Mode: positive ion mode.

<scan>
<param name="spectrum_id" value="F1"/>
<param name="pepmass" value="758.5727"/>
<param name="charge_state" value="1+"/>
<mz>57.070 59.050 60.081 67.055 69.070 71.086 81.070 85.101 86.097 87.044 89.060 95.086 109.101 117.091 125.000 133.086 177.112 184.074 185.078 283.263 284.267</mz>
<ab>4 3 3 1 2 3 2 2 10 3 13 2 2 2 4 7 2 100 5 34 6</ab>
<label>"" "" "" "" "" "" "" "" "C5H12N+" "" "" "" "" "" "" "" "" "C5H15NO4P+" "" "C18H35O2+" ""</label>
</scan>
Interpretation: [M+H]+ of PC 34:2, C42H80NO8P (rule-based lipid annotation). Only the total of carbons and double bonds is known. Elutes at 5.2 min.

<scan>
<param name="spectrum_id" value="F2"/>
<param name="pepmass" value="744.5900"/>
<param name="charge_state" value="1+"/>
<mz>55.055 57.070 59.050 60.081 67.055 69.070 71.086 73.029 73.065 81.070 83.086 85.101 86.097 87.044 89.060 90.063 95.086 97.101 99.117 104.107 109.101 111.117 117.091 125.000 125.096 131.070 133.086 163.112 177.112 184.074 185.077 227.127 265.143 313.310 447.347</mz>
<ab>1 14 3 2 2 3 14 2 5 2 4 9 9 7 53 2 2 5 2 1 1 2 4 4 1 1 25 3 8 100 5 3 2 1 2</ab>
<label>"" "C4H9+" "" "" "" "" "C5H11+" "" "C4H9O+" "" "" "C6H13+" "C5H12N+" "C4H7O2+" "" "" "" "C7H13+" "" "" "" "" "C6H13O2+" "" "" "" "" "" "" "C5H15NO4P+" "" "" "" "" ""</label>
</scan>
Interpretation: Lipid: PC O-34:2 (C42H82NO7P, [M+H]+). Sum composition; the individual chains are not resolved. Elutes at 5.4 min.

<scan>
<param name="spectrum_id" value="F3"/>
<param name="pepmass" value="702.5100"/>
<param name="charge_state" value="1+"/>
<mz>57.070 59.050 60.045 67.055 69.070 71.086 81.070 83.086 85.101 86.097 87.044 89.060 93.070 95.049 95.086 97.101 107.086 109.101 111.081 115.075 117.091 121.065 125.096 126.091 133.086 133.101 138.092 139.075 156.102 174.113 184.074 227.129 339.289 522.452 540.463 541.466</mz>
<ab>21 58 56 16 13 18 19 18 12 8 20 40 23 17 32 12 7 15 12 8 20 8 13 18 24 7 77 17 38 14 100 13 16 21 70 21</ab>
<label>"C4H9+" "C3H7O+" "C2H6NO+" "C5H7+" "C5H9+" "C5H11+" "C6H9+" "C6H11+" "C6H13+" "C5H12N+" "C4H7O2+" "" "C7H9+" "C6H7O+" "C7H11+" "C7H13+" "C8H11+" "C8H13+" "C7H11O+" "C6H11O2+" "C6H13O2+" "C8H9O+" "C8H13O+" "C7H12NO+" "" "C10H13+" "C8H12NO+" "C8H11O2+" "C8H14NO2+" "C8H16NO3+" "C5H15NO4P+" "C12H19O4+" "C21H39O3+" "C32H60NO4+" "C32H62NO5+" ""</label>
</scan>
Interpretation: Fragments are those of a phosphatidylcholine. Mass fits PC 30:2, C38H72NO8P, as [M+H]+. Elutes at 5.5 min.

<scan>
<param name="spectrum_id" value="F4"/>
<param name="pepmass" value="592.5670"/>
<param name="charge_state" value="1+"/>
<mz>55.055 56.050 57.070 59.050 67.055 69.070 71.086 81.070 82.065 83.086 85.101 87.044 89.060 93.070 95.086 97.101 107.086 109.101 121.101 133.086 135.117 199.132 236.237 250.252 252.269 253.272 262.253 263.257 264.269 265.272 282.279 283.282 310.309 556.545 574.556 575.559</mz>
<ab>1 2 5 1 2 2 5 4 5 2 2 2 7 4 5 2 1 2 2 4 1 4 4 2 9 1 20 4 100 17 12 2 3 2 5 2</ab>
<label>"" "" "C4H9+" "" "" "" "C5H11+" "" "C5H8N+" "" "" "" "" "C7H9+" "C7H11+" "" "" "" "" "" "" "C11H19O3+" "" "" "C17H34N+" "" "C18H32N+" "" "C18H34N+" "" "C18H36NO+" "" "" "" "C38H72NO2+ (loss of H2O)" ""</label>
</scan>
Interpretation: [M+H]+ of Cer 18:1;O2/20:1, C38H73NO3 (rule-based lipid annotation). Double-bond positions are not determined. Elutes at 5.5 min.

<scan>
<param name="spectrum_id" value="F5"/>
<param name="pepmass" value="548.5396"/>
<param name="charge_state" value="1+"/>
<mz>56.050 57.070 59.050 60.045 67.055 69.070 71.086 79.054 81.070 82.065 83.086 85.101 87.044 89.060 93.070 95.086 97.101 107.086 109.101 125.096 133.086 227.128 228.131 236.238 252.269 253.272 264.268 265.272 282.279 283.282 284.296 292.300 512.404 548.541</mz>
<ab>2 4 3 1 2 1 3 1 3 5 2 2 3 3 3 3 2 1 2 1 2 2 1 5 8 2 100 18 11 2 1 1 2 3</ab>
<label>"" "C4H9+" "" "" "" "" "" "" "" "C5H8N+" "" "" "" "" "" "" "" "" "" "" "" "" "" "C16H30N+" "C17H34N+" "" "C18H34N+" "" "C18H36NO+" "" "" "" "" "C36H70NO2+ (precursor)"</label>
</scan>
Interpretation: Level 3: Cer 18:1;O2/18:0 | C36H71NO3 | [M+H-H2O]+. Elutes at 5.6 min.

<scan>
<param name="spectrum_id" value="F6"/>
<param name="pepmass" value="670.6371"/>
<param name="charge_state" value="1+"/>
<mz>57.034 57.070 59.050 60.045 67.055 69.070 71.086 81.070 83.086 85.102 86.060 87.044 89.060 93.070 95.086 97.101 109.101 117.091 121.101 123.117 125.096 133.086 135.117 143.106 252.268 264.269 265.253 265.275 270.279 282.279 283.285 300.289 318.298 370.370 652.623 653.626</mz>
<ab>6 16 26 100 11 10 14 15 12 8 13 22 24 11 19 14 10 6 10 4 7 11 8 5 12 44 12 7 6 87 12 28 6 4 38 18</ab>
<label>"C3H5O+" "C4H9+" "C3H7O+" "C2H6NO+" "C5H7+" "C5H9+" "C5H11+" "C6H9+" "C6H11+" "C6H13+" "C4H8NO+" "C4H7O2+" "" "C7H9+" "C7H11+" "C7H13+" "C8H13+" "C6H13O2+" "C9H13+" "C9H15+" "C8H13O+" "" "C10H15+" "C8H15O2+" "C17H34N+" "C18H34N+" "C18H33O+" "" "C17H36NO+" "C18H36NO+" "" "C18H38NO2+" "C18H40NO3+" "C23H48NO2+" "C41H82NO4+ (loss of H2O)" ""</label>
</scan>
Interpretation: C41H84NO5+; most likely C41H83NO5 as [M+H]+. No structure assigned. Elutes at 5.6 min.

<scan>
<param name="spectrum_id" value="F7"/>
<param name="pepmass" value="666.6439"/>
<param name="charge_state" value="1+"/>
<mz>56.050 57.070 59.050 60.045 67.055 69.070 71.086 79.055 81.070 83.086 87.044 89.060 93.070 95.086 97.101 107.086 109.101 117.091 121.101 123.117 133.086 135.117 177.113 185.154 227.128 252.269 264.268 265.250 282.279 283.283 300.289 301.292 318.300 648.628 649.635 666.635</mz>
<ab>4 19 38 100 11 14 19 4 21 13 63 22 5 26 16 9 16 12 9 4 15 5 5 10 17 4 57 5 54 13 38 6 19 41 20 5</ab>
<label>"C3H6N+" "C4H9+" "C3H7O+" "C2H6NO+" "C5H7+" "C5H9+" "C5H11+" "C6H7+" "C6H9+" "C6H11+" "C4H7O2+" "" "C7H9+" "C7H11+" "C7H13+" "C8H11+" "C8H13+" "C6H13O2+" "C9H13+" "C9H15+" "" "C10H15+" "" "C11H21O2+" "C12H19O4+" "C17H34N+" "C18H34N+" "" "C18H36NO+" "" "C18H38NO2+" "" "C18H40NO3+" "C42H82NO3+ (loss of H2O)" "" "C42H84NO4+ (precursor)"</label>
</scan>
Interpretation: C42H84NO4+; most likely C42H83NO4 as [M+H]+. No structure assigned. Class: Sphingolipids. Elutes at 5.7 min.

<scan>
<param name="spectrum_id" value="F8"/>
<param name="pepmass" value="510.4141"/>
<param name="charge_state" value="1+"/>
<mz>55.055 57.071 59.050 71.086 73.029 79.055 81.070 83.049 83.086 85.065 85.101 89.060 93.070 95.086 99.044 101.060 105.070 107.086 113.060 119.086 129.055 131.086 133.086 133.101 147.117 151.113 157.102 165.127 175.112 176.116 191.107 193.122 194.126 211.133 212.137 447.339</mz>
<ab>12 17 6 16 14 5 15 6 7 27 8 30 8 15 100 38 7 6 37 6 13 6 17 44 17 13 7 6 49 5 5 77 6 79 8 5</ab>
<label>"C4H7+" "C4H9+" "C3H7O+" "C5H11+" "C3H5O2+" "C6H7+" "C6H9+" "C5H7O+" "C6H11+" "C5H9O+" "C6H13+" "" "C7H9+" "C7H11+" "C5H7O2+" "C5H9O2+" "C8H9+" "C8H11+" "C6H9O2+" "C9H11+" "C6H9O3+" "C10H11+" "" "C10H13+" "C11H15+" "C10H15O+" "C12H13+" "C11H17O+" "C12H15O+" "" "C12H15O2+" "C12H17O2+" "" "C12H19O3+" "" ""</label>
</scan>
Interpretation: C30H56NO5+; most likely C30H52O5 as [M+NH4]+. No structure assigned. Elutes at 5.7 min.

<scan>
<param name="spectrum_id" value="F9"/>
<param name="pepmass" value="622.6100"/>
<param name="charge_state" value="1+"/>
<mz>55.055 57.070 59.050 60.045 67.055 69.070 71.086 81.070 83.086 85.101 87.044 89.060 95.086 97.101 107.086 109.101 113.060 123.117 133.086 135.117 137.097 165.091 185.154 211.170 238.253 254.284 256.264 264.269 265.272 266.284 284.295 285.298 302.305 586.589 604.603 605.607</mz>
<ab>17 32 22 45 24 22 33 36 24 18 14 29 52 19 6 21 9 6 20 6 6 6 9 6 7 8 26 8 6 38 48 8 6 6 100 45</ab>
<label>"C4H7+" "C4H9+" "C3H7O+" "C2H6NO+" "C5H7+" "C5H9+" "C5H11+" "C6H9+" "C6H11+" "C6H13+" "C4H7O2+" "" "C7H11+" "C7H13+" "C8H11+" "C8H13+" "C6H9O2+" "C9H15+" "" "C10H15+" "C9H13O+" "C10H13O2+" "C11H21O2+" "C13H23O2+" "C16H32N+" "C17H36N+" "C16H34NO+" "C18H34N+" "" "C18H36N+" "C18H38NO+" "" "C18H40NO2+" "C40H76NO+ (loss of 2 H2O)" "C40H78NO2+ (loss of H2O)" ""</label>
</scan>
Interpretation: The ion is C40H80NO3+. Elutes at 5.7 min.

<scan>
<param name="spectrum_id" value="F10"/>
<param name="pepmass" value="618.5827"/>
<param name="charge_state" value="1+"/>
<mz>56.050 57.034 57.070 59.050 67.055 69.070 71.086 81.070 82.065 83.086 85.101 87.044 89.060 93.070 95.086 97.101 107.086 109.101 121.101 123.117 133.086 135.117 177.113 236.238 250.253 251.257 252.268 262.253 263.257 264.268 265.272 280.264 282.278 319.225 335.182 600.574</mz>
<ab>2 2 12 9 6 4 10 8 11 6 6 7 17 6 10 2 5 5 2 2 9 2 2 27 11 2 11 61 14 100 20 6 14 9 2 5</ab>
<label>"" "" "C4H9+" "C3H7O+" "C5H7+" "C5H9+" "C5H11+" "C6H9+" "C5H8N+" "C6H11+" "C6H13+" "C4H7O2+" "" "C7H9+" "C7H11+" "" "C8H11+" "C8H13+" "" "" "" "" "" "C16H30N+" "C17H32N+" "" "C17H34N+" "C18H32N+" "" "C18H34N+" "" "C18H34NO+" "C18H36NO+" "C20H31O3+" "" "C40H74NO2+ (loss of H2O)"</label>
</scan>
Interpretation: Level 3: Cer 40:3;O2 | C40H75NO3 | [M+H]+. Elutes at 5.7 min.

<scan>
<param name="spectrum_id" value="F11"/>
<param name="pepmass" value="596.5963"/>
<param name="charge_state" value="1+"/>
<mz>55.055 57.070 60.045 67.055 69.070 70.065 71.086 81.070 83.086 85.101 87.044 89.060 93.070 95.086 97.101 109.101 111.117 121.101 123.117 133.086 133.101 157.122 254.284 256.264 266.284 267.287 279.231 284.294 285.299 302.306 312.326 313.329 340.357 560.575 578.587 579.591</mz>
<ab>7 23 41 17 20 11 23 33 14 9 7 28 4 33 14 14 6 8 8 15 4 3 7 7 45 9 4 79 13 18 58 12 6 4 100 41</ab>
<label>"C4H7+" "C4H9+" "C2H6NO+" "C5H7+" "C5H9+" "C4H8N+" "C5H11+" "C6H9+" "C6H11+" "C6H13+" "C4H7O2+" "" "C7H9+" "C7H11+" "C7H13+" "C8H13+" "C8H15+" "C9H13+" "C9H15+" "" "" "" "C17H36N+" "C16H34NO+" "C18H36N+" "" "" "C18H38NO+" "" "C18H40NO2+" "C20H42NO+" "" "C22H46NO+" "C38H74NO+ (loss of 2 H2O)" "C38H76NO2+ (loss of H2O)" ""</label>
</scan>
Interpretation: C38H78NO3+; most likely C38H77NO3 as [M+H]+. No structure assigned. Elutes at 5.7 min.

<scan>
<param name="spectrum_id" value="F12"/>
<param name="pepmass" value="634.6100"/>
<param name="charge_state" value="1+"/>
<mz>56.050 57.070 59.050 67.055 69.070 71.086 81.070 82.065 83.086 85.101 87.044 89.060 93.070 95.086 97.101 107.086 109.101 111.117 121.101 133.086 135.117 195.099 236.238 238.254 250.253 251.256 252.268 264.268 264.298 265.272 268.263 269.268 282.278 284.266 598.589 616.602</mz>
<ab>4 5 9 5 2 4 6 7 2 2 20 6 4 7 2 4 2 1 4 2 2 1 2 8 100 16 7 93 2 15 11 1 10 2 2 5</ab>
<label>"" "C4H9+" "C3H7O+" "C5H7+" "" "C5H11+" "C6H9+" "C5H8N+" "" "" "C4H7O2+" "" "C7H9+" "C7H11+" "" "C8H11+" "" "" "C9H13+" "" "" "" "" "C16H32N+" "C17H32N+" "" "C17H34N+" "C18H34N+" "" "" "C17H34NO+" "" "C18H36NO+" "" "" "C41H78NO2+ (loss of H2O)"</label>
</scan>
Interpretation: [M+H]+ of Cer 41:2;O2, C41H79NO3 (rule-based lipid annotation). Sum composition; the individual chains are not resolved. Elutes at 5.7 min.

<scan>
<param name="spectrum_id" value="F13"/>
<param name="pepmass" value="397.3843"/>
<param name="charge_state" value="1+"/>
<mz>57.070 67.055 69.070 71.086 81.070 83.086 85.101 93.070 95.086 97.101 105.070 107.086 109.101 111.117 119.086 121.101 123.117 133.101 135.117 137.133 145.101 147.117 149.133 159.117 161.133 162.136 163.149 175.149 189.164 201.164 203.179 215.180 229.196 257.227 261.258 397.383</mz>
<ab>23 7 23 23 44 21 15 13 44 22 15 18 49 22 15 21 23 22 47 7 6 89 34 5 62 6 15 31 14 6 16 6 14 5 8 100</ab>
<label>"C4H9+" "C5H7+" "C5H9+" "C5H11+" "C6H9+" "C6H11+" "C6H13+" "C7H9+" "C7H11+" "C7H13+" "C8H9+" "C8H11+" "C8H13+" "C8H15+" "C9H11+" "C9H13+" "C9H15+" "C10H13+" "C10H15+" "C10H17+" "C11H13+" "C11H15+" "C11H17+" "C12H15+" "C12H17+" "" "C12H19+" "C13H19+" "C14H21+" "C15H21+" "C15H23+" "C16H23+" "C17H25+" "C19H29+" "C19H33+" "C29H49+ (precursor)"</label>
</scan>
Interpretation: The ion is C29H49+. Elutes at 5.8 min.
Ranked candidates for C29H52O2 [M+H-2H2O]+: 0.06 CCC(CCC(C)C1CCC2C3CCC4CC(O)CCC4(C)C3CC(O)C12C)C(C)C; 0.05 Stigmastane-3,6-diol, CCC(CCC(C)C1CCC2C3CC(O)C4CC(O)CCC4(C)C3CCC12C)C(C)C; 0.89 other

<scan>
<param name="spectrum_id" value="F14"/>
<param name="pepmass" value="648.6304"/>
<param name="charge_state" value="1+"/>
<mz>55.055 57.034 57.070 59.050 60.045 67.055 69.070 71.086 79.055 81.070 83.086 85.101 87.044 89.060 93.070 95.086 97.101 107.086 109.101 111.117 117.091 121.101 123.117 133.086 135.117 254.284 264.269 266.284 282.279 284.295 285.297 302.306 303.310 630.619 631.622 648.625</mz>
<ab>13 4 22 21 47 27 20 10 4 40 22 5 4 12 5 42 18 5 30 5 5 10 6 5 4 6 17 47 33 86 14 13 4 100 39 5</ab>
<label>"C4H7+" "C3H5O+" "C4H9+" "C3H7O+" "C2H6NO+" "C5H7+" "C5H9+" "C5H11+" "" "C6H9+" "C6H11+" "C6H13+" "" "" "C7H9+" "C7H11+" "C7H13+" "C8H11+" "C8H13+" "C8H15+" "C6H13O2+" "C9H13+" "C9H15+" "" "" "C17H36N+" "C18H34N+" "C18H36N+" "C18H36NO+" "C18H38NO+" "" "C18H40NO2+" "" "C42H80NO2+ (loss of H2O)" "" "C42H82NO3+ (precursor)"</label>
</scan>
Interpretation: C42H82NO3+; most likely C42H81NO3 as [M+H]+. No structure assigned. Elutes at 5.8 min.

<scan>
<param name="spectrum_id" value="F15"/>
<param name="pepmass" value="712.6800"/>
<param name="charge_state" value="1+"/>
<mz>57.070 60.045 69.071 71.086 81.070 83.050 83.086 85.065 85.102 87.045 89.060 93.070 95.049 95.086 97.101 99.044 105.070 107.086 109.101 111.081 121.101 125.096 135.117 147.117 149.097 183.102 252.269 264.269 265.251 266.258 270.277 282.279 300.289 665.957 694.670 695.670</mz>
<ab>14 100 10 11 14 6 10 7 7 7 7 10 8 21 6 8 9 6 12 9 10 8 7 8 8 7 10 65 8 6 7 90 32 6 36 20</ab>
<label>"C4H9+" "C2H6NO+" "C5H9+" "C5H11+" "C6H9+" "C5H7O+" "C6H11+" "C5H9O+" "C6H13+" "C4H7O2+" "" "C7H9+" "C6H7O+" "C7H11+" "C7H13+" "C5H7O2+" "C8H9+" "C8H11+" "C8H13+" "C7H11O+" "C9H13+" "C8H13O+" "C10H15+" "C11H15+" "C10H13O+" "C10H15O3+" "C17H34N+" "C18H34N+" "" "" "C17H36NO+" "C18H36NO+" "C18H38NO2+" "" "C44H88NO4+ (loss of H2O)" ""</label>
</scan>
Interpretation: The ion is C44H90NO5+. Elutes at 5.9 min.

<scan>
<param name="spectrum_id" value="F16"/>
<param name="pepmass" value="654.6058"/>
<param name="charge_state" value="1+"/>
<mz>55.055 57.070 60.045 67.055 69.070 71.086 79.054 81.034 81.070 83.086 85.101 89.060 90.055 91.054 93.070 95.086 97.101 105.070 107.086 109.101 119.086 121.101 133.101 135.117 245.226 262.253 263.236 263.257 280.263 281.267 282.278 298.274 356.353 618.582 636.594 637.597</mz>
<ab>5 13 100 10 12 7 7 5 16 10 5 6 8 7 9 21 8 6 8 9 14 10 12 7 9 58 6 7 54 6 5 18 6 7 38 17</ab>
<label>"C4H7+" "C4H9+" "C2H6NO+" "C5H7+" "C5H9+" "C5H11+" "C6H7+" "C5H5O+" "C6H9+" "C6H11+" "C6H13+" "" "C3H8NO2+" "C7H7+" "C7H9+" "C7H11+" "C7H13+" "C8H9+" "C8H11+" "C8H13+" "C9H11+" "C9H13+" "C10H13+" "C10H15+" "C18H29+" "C18H32N+" "C18H31O+" "" "C18H34NO+" "" "C18H36NO+" "C18H36NO2+" "C22H46NO2+" "C40H76NO3+ (loss of 2 H2O)" "C40H78NO4+ (loss of H2O)" ""</label>
</scan>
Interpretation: The ion is C40H80NO5+. Class: Sphingolipids. Elutes at 6.0 min.

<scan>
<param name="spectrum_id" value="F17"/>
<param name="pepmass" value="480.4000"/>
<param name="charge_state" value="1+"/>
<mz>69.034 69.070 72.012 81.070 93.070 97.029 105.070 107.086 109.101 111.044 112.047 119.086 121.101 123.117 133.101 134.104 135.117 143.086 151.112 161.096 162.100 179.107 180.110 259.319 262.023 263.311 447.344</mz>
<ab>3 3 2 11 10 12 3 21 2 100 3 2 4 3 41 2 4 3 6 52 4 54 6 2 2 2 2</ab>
<label>"" "" "" "C6H9+" "C7H9+" "C5H5O2+" "" "C8H11+" "" "C6H7O2+" "" "" "" "" "C10H13+" "" "" "" "C10H15O+" "C11H13O+" "" "C11H15O2+" "" "" "" "" ""</label>
</scan>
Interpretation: C29H54NO4+; most likely C29H50O4 as [M+NH4]+. No structure assigned. Elutes at 6.0 min.

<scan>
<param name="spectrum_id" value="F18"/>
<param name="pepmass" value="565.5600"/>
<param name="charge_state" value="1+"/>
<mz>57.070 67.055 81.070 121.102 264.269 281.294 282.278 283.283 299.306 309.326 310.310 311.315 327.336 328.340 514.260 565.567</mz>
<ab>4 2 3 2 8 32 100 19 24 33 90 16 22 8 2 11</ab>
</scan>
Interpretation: Unassigned. Elutes at 6.1 min.

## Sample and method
Species: Homo sapiens
MS platform: Q Exactive
Material: feces
Extract: ethanol-water (9:1)
Method: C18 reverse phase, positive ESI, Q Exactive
